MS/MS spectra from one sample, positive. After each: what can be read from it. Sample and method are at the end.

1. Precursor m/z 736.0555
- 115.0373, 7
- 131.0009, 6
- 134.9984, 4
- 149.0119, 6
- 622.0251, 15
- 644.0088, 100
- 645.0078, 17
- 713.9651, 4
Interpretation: Formula only (level 4): C29H14FN7O16, [M+H]+. Observed at 1.0 min.

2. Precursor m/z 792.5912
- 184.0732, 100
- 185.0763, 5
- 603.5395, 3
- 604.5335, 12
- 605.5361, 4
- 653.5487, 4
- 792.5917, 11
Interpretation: Level 3: PC O-38:6 | C46H82NO7P | [M+H]+. Only the total of carbons and double bonds is known. Observed at 7.4 min.

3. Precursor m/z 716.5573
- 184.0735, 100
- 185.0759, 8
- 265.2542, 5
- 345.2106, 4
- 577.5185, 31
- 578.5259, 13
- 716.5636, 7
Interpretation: ether phosphatidylcholine; PC O-32:2; C40H78NO7P; [M+H]+. Observed at 7.8 min.
Annotated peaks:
- 716.5636 precursor
- 578.5259 C33H73NO4P+
- 577.5185 C37H69O4+

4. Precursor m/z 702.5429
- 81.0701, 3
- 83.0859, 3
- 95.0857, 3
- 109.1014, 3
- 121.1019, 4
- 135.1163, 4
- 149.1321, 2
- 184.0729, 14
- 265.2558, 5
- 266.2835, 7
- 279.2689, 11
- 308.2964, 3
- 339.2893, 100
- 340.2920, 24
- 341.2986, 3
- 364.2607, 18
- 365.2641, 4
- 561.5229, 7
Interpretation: The ion is C39H77NO7P+. Observed at 8.1 min.
Annotated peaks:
- 561.5229 C37H69O3+
- 364.2607 C18H39NO4P+
- 339.2893 C21H39O3+
- 279.2689 C19H35O+
- 266.2835 C18H36N+
- 121.1019 C9H13+

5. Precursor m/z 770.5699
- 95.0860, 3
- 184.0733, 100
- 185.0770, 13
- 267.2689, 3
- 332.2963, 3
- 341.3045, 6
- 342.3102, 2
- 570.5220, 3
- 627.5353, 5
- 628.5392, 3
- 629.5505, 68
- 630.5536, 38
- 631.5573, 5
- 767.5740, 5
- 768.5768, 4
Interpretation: The ion is C43H81NO8P+. Likely class: Glycerophospholipids. Observed at 8.4 min.
Annotated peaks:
- 629.5505 C41H73O4+
- 627.5353 C41H71O4+
- 341.3045 C21H41O3+

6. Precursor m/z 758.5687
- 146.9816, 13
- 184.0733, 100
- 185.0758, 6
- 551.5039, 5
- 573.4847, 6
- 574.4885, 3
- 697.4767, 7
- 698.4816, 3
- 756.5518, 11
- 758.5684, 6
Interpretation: Ion C42H81NO8P+, likely [M+H]+ of C42H80NO8P; structure open. Observed at 9.5 min.
Annotated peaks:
- 758.5684 precursor
- 551.5039 C35H67O4+

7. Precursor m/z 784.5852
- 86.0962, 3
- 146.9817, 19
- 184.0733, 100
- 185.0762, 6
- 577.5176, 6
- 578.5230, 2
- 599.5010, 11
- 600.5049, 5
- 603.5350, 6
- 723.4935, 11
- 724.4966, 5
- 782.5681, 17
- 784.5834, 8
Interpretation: Ion C44H83NO8P+, likely [M+H]+ of C44H82NO8P; structure open. Observed at 9.5 min.
Annotated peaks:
- 784.5834 precursor
- 603.5350 C39H71O4+
- 577.5176 C37H69O4+

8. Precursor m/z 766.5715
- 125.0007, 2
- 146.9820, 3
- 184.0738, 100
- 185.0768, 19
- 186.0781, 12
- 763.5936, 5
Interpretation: The ion is C44H81NO7P+. Observed at 10.3 min.

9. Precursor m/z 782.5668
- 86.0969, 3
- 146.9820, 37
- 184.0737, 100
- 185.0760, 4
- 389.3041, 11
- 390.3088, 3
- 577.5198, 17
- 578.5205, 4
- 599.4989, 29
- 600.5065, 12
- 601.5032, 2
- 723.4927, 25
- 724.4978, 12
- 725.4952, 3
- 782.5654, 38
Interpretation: Level 3: C42H82NO8P | [M+Na]+ | PC 34:1 or isomer. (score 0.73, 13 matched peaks). Observed at 11.2 min.
Annotated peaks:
- 782.5654 precursor
- 723.4927 C39H73NaO8P+ (C3H9N lost)
- 599.4989 C37H68NaO4+
- 577.5198 C37H69O4+
- 146.9820 C2H5NaO4P+
- 86.0969 C5H12N+

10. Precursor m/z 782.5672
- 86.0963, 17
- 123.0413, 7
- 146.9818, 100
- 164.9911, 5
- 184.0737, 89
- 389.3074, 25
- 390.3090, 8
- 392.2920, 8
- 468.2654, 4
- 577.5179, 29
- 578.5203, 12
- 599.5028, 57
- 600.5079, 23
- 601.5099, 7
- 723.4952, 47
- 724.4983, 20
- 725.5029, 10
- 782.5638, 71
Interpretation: [M+Na]+ of C42H82NO8P. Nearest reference: PC 34:1; the fit is partial. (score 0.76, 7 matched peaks). Observed at 11.8 min.
Annotated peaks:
- 782.5638 precursor
- 723.4952 C39H73NaO8P+ (C3H9N lost)
- 146.9818 C2H5NaO4P+
- 86.0963 C5H12N+

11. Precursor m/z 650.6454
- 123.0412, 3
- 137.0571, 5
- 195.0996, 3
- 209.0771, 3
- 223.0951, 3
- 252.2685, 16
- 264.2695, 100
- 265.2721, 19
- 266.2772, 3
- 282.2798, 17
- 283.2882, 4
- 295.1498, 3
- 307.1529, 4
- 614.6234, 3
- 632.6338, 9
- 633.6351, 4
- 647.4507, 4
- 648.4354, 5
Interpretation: Cer 18:1;O2/24:0, C42H83NO3, [M+H]+; ceramide by its class-specific fragments. Observed at 12.1 min.
Annotated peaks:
- 632.6338 C42H82NO2+ (H2O lost)
- 282.2798 C18H36NO+
- 264.2695 C18H34N+
- 252.2685 C17H34N+

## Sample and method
Mass spectrometer: maXis
This injection: blank or medium control
Sample: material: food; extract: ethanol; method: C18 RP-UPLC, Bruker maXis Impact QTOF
Data set: ONR - Human Diet - QTOF
